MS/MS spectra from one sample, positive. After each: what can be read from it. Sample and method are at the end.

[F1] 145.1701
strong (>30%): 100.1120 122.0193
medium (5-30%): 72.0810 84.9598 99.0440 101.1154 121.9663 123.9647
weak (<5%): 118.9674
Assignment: Likely formula C8H20N2 ([M+H]+, ion C8H21N2+). Likely class: Organonitrogen compounds. Observed at 0.1 min.
Peaks: 100.1120 C6H14N+ (loss of C2H7N); 72.0810 C4H10N+ (loss of C4H11N)

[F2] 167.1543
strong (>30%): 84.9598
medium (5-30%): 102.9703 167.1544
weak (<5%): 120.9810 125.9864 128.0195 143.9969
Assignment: No confident match or formula. Observed at 0.1 min.

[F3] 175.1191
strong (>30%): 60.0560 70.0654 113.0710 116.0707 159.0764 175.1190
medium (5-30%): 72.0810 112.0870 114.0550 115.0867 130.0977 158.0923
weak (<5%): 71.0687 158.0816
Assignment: Level 3: C6H14N4O2 | [M+H]+ | Arginine or isomer | OC(=O)C(N)CCCNC(=N)N. Observed at 0.2 min.
Peaks: 175.1190 C6H15N4O2+ (precursor); 158.0923 C6H12N3O2+ (loss of NH3); 130.0977 C5H12N3O+ (loss of CH3NO); 116.0707 C5H10NO2+ (loss of CH5N3); 115.0867 C5H11N2O+ (loss of CH4N2O); 113.0710 C5H9N2O+ (loss of CH6N2O); 112.0870 C5H10N3+ (loss of CH5NO2); 72.0810 C4H10N+ (loss of C2H5N3O2); 70.0654 C4H8N+ (loss of C2H7N3O2)

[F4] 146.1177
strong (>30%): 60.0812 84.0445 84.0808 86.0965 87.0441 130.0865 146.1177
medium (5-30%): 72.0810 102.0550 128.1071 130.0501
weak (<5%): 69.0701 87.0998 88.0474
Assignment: The ion is C7H16NO2+. Observed at 0.3 min.
Peaks: 146.1177 C7H16NO2+ (precursor); 130.0865 C6H12NO2+ (loss of CH4); 128.1071 C7H14NO+ (loss of H2O); 102.0550 C4H8NO2+ (loss of C3H8); 87.0441 C4H7O2+ (loss of C3H9N); 86.0965 C5H12N+ (loss of C2H4O2); 84.0808 C5H10N+ (loss of C2H6O2); 84.0445 C4H6NO+ (loss of C3H10O); 72.0810 C4H10N+ (loss of C3H6O2); 69.0701 C5H9+ (loss of C2H7NO2); 60.0812 C3H10N+ (loss of C4H6O2)

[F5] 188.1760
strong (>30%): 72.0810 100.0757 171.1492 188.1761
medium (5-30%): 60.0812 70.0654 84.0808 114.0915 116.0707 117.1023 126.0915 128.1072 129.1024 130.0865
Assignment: N1-Acetylspermidine, C9H21N3O, [M+H]+, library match (level 2). SMILES C(CCNCCCCN)NC(C)=O. Observed at 0.3 min.
Peaks: 188.1761 C9H22N3O+ (precursor); 171.1492 C9H19N2O+ (loss of NH3); 129.1024 C6H13N2O+ (*CNCCCNC(C)=O); 117.1023 C5H13N2O+ (*NCCCNC(C)=O); 114.0915 C6H12NO+ (loss of C3H10N2); 100.0757 C5H10NO+ (*CCCNC(C)=O); 84.0808 C5H10N+ (loss of C4H12N2O); 72.0810 C4H10N+ (*CCCCN); 70.0654 C4H8N+ (loss of C5H14N2O); 60.0812 C3H10N+ (loss of C6H12N2O)

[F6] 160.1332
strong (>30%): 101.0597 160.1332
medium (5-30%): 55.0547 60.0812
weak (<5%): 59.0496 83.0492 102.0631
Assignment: The ion is C8H18NO2+. Observed at 0.3 min.
Peaks: 160.1332 C8H18NO2+ (precursor); 101.0597 C5H9O2+ (loss of C3H9N); 83.0492 C5H7O+ (loss of C3H11NO); 60.0812 C3H10N+ (loss of C5H8O2); 55.0547 C4H7+ (loss of C4H11NO2)

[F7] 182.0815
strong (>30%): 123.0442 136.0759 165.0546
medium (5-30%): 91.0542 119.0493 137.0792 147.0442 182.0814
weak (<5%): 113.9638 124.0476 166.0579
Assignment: Level 2: Tyrosine | C9H11NO3 | [M+H]+ | NC(Cc1ccc(O)cc1)C(=O)O. Observed at 0.3 min.
Peaks: 182.0814 C9H12NO3+ (precursor); 165.0546 C9H9O3+ (loss of NH3); 147.0442 C9H7O2+ (loss of H2O + NH3); 136.0759 C8H10NO+ (loss of CH2O2); 123.0442 C7H7O2+ (loss of C2H5NO); 119.0493 C8H7O+ (loss of CH5NO2); 91.0542 C7H7+ (loss of C2H5NO3)

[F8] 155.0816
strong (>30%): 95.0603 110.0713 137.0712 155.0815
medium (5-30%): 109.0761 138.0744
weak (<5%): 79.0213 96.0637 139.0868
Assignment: Likely formula C7H10N2O2 ([M+H]+, ion C7H11N2O2+). Observed at 0.3 min.
Structure candidates for C7H10N2O2 [M+H]+, most likely first: 3-(1-methylimidazol-4-yl)propanoic acid, Cn1cnc(CCC(=O)O)c1 (0.13); not listed (0.87)
Peaks: 155.0815 C7H11N2O2+ (precursor); 137.0712 C7H9N2O+ (loss of H2O); 109.0761 C6H9N2+ (loss of CH2O2); 95.0603 C5H7N2+ (loss of C2H4O2)

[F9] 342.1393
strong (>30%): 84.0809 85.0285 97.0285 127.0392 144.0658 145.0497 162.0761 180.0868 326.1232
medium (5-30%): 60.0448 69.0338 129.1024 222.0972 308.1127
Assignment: The ion is C12H24NO10+. Observed at 0.3 min.
Peaks: 222.0972 C8H16NO6+ (loss of C4H8O4); 180.0868 C6H14NO5+ (loss of C6H10O5); 162.0761 C6H12NO4+ (loss of C6H12O6); 145.0497 C6H9O4+ (loss of C6H15NO6); 144.0658 C6H10NO3+ (loss of C6H14O7); 127.0392 C6H7O3+; 97.0285 C5H5O2+; 85.0285 C4H5O2+; 84.0809 C5H10N+; 69.0338 C4H5O+; 60.0448 C2H6NO+

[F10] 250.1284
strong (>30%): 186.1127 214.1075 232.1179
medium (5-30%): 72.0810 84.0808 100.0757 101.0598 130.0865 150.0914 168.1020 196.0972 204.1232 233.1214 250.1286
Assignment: Likely formula C10H19NO6 ([M+H]+, ion C10H20NO6+). Observed at 0.3 min.
Structure candidates for C10H19NO6 [M+H]+, most likely first: CC(C)C(NCC1(O)OCC(O)C1O)C(=O)O (in silico) (0.12); CC(C)C(NCC(=O)C(O)C(O)CO)C(=O)O (0.08); not listed (0.80)
Peaks: 250.1286 C10H20NO6+ (precursor); 232.1179 C10H18NO5+ (loss of H2O); 214.1075 C10H16NO4+ (loss of 2 H2O); 204.1232 C9H18NO4+ (loss of CH2O2); 196.0972 C10H14NO3+ (loss of 3 H2O); 186.1127 C9H16NO3+ (loss of CH2O2 + H2O); 168.1020 C9H14NO2+ (loss of CH6O4); 150.0914 C9H12NO+ (loss of CH8O5); 130.0865 C6H12NO2+ (loss of C4H8O4); 101.0598 C5H9O2+ (loss of C5H11NO4); 100.0757 C5H10NO+ (loss of C5H10O5); 84.0808 C5H10N+ (loss of C5H10O6); 72.0810 C4H10N+ (loss of C6H10O6)

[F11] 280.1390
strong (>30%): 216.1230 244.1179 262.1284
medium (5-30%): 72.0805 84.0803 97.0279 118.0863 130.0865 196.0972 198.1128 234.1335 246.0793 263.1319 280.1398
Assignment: Likely formula C11H21NO7 ([M+H]+, ion C11H22NO7+). Likely class: Carboxylic acids and derivatives. Observed at 0.3 min.
Structure candidates for C11H21NO7 [M+H]+, most likely first: N-(1-Deoxy-1-fructosyl)valine, CC(C)C(NCC1(O)OC(CO)C(O)C1O)C(=O)O (0.16); CC(C)C(NCC(=O)C(O)C(O)C(O)CO)C(=O)O (0.08); N-(1-deoxy-fructopyranos-1-yl)-valine betaine, CC(C)C(NCC1(O)OCC(O)C(O)C1O)C(=O)O (0.07); not listed (0.69)
Peaks: 280.1398 C11H22NO7+ (precursor); 262.1284 C11H20NO6+ (loss of H2O); 244.1179 C11H18NO5+ (loss of 2 H2O); 234.1335 C10H20NO5+ (loss of CH2O2); 216.1230 C10H18NO4+ (loss of CH2O2 + H2O); 198.1128 C10H16NO3+ (loss of CH6O4); 196.0972 C10H14NO3+ (loss of CH8O4); 130.0865 C6H12NO2+ (loss of C5H10O5); 118.0863 C5H12NO2+ (loss of C6H10O5); 97.0279 C5H5O2+ (loss of C6H17NO5); 84.0803 C5H10N+ (loss of C6H12O7); 72.0805 C4H10N+

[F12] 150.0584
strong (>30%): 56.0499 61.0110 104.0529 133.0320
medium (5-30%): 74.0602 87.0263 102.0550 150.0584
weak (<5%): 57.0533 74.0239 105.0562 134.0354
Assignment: C5H11NO2S, seen as [M+H]+. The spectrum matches Methionine, CSCCC(N)C(=O)O (MSI level 2). Observed at 0.3 min.
Peaks: 150.0584 C5H12NO2S+ (precursor); 133.0320 C5H9O2S+ (loss of NH3); 104.0529 C4H10NS+ (loss of CH2O2); 102.0550 C4H8NO2+ (loss of CH4S); 87.0263 C4H7S+ (loss of CH5NO2); 74.0602 C3H8NO+ (loss of C2H4OS); 74.0239 C2H4NO2+ (loss of C3H8S); 61.0110 C2H5S+ (loss of C3H7NO2); 56.0499 C3H6N+ (loss of C2H6O2S)

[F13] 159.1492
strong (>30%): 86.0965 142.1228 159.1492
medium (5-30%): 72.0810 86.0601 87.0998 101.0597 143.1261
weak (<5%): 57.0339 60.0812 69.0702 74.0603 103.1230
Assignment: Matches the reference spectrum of C3:0 Cadaverine. Formula C8H18N2O, ion [M+H]+, structure CCC(=O)NCCCCCN. Could also be putrescine-C4:0 (CCCC(=O)NCCCCN). Observed at 0.3 min.
Peaks: 159.1492 C8H19N2O+ (precursor); 142.1228 C8H16NO+ (loss of NH3); 103.1230 C5H15N2+ (loss of C3H4O); 86.0965 C5H12N+ (loss of C3H7NO); 86.0601 C4H8NO+ (loss of C4H11N); 74.0603 C3H8NO+ (loss of C5H11N); 69.0702 C5H9+ (loss of C3H10N2O); 60.0812 C3H10N+ (loss of C5H9NO); 57.0339 C3H5O+ (loss of C5H14N2)

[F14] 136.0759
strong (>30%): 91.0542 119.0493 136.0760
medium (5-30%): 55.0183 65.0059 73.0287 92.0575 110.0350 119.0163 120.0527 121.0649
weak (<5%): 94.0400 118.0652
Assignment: The ion is C8H10NO+. Possibly formed in the source. Observed at 0.3 min.
Peaks: 136.0760 C8H10NO+ (precursor); 119.0493 C8H7O+ (loss of NH3); 91.0542 C7H7+ (loss of CH3NO); 55.0183 C3H3O+ (loss of C5H7N)

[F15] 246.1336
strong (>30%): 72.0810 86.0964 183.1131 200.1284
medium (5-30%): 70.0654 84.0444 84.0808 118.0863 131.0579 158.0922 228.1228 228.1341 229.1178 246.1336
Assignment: The ion is C11H20NO5+. Observed at 0.4 min.
Peaks: 246.1336 C11H20NO5+ (precursor); 228.1228 C11H18NO4+ (loss of H2O); 200.1284 C10H18NO3+ (loss of CH2O2); 118.0863 C5H12NO2+ (loss of C6H8O3); 86.0964 C5H12N+ (loss of C6H8O5); 84.0808 C5H10N+ (loss of C6H10O5); 84.0444 C4H6NO+ (loss of C7H14O4); 72.0810 C4H10N+ (loss of C7H10O5); 70.0654 C4H8N+ (loss of C7H12O5)

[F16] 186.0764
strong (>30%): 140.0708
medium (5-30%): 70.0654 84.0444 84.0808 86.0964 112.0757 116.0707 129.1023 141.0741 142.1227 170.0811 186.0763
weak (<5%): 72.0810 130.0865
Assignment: The ion is C8H12NO4+. Observed at 0.4 min.
Structure candidates for C8H11NO4 [M+H]+, most likely first: 1-(2-oxopropanoyl)pyrrolidine-2-carboxylic acid, CC(=O)C(=O)N1CCCC1C(=O)O (0.23); not listed (0.77)
Peaks: 186.0763 C8H12NO4+ (precursor); 140.0708 C7H10NO2+ (loss of CH2O2); 130.0865 C6H12NO2+ (loss of C2O2); 116.0707 C5H10NO2+ (loss of C3H2O2); 112.0757 C6H10NO+ (loss of C2H2O3); 86.0964 C5H12N+ (loss of C3O4); 84.0808 C5H10N+ (loss of C3H2O4); 84.0444 C4H6NO+ (loss of C4H6O3); 72.0810 C4H10N+ (loss of C4H2O4); 70.0654 C4H8N+ (loss of C4H4O4)

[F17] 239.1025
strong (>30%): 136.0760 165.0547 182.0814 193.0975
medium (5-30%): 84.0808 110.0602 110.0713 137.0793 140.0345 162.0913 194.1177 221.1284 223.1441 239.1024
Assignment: Level 3: C11H14N2O4 | [M+H]+ | Gly-Tyr or isomer | NCC(=O)NC(Cc1ccc(O)cc1)C(=O)O. Observed at 0.5 min.
Peaks: 239.1024 C11H15N2O4+ (precursor); 193.0975 C10H13N2O2+ (loss of CH2O2); 182.0814 C9H12NO3+ (loss of C2H3NO); 165.0547 C9H9O3+ (loss of C2H6N2O); 140.0345 C6H6NO3+ (loss of C5H9NO); 136.0760 C8H10NO+ (loss of C3H5NO3); 84.0808 C5H10N+ (loss of C6H5NO4)

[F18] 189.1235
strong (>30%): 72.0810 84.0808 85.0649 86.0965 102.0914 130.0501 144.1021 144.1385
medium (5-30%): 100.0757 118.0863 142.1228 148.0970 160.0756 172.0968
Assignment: The ion is C8H17N2O3+. Observed at 0.5 min.
Peaks: 172.0968 C8H14NO3+ (loss of NH3); 148.0970 C6H14NO3+ (loss of C2H3N); 144.1021 C7H14NO2+ (loss of CH3NO); 130.0501 C5H8NO3+ (loss of C3H9N); 118.0863 C5H12NO2+ (loss of C3H5NO); 102.0914 C5H12NO+ (loss of C3H5NO2); 100.0757 C5H10NO+ (loss of C3H7NO2); 86.0965 C5H12N+ (loss of C3H5NO3); 85.0649 C5H9O+ (loss of C3H8N2O2); 84.0808 C5H10N+ (loss of C3H7NO3); 72.0810 C4H10N+ (loss of C4H7NO3)

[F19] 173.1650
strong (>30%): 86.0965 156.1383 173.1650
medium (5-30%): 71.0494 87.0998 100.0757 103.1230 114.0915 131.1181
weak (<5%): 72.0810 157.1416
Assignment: Likely formula C9H20N2O ([M+H]+, ion C9H21N2O+). Observed at 0.5 min.
Structure candidates for C9H20N2O [M+H]+, most likely first: N-(5-aminopentyl)butanamide, CCCC(=O)NCCCCCN (in silico) (0.11); N-(5-aminopentyl)-2-methylpropanamide, CC(C)C(=O)NCCCCCN (0.05); not listed (0.84)
Peaks: 173.1650 C9H21N2O+ (precursor); 156.1383 C9H18NO+ (loss of NH3); 131.1181 C6H15N2O+ (loss of C3H6); 114.0915 C6H12NO+ (loss of C3H9N); 103.1230 C5H15N2+ (loss of C4H6O); 100.0757 C5H10NO+ (loss of C4H11N); 86.0965 C5H12N+ (loss of C4H9NO); 72.0810 C4H10N+ (loss of C5H11NO); 71.0494 C4H7O+ (loss of C5H14N2)

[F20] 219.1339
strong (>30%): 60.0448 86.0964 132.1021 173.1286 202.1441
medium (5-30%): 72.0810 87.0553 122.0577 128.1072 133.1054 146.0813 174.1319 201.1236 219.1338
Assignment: [M+H]+, C9H18N2O4, CC(C)CC(NC(=O)C(N)CO)C(=O)O, Serylleucine [level 2] The isomer Ser-Ile (CCC(C)C(NC(=O)C(N)CO)C(=O)O) fits about as well. Observed at 0.5 min.
Peaks: 219.1338 C9H19N2O4+ (precursor); 201.1236 C9H17N2O3+ (loss of H2O); 173.1286 C8H17N2O2+ (loss of CH2O2); 132.1021 C6H14NO2+ (loss of C3H5NO2); 128.1072 C7H14NO+ (loss of C2H5NO3); 87.0553 C3H7N2O+ (loss of C6H12O3); 86.0964 C5H12N+ (loss of C4H7NO4); 72.0810 C4H10N+ (loss of C5H9NO4); 60.0448 C2H6NO+ (loss of C7H13NO3)

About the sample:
Species: Homo sapiens
Instrument: Q Exactive
Clinical group: schizophrenia
Material: stool
Method: positive mode, Q Exactive
Dataset: Schizophrenia and aging study
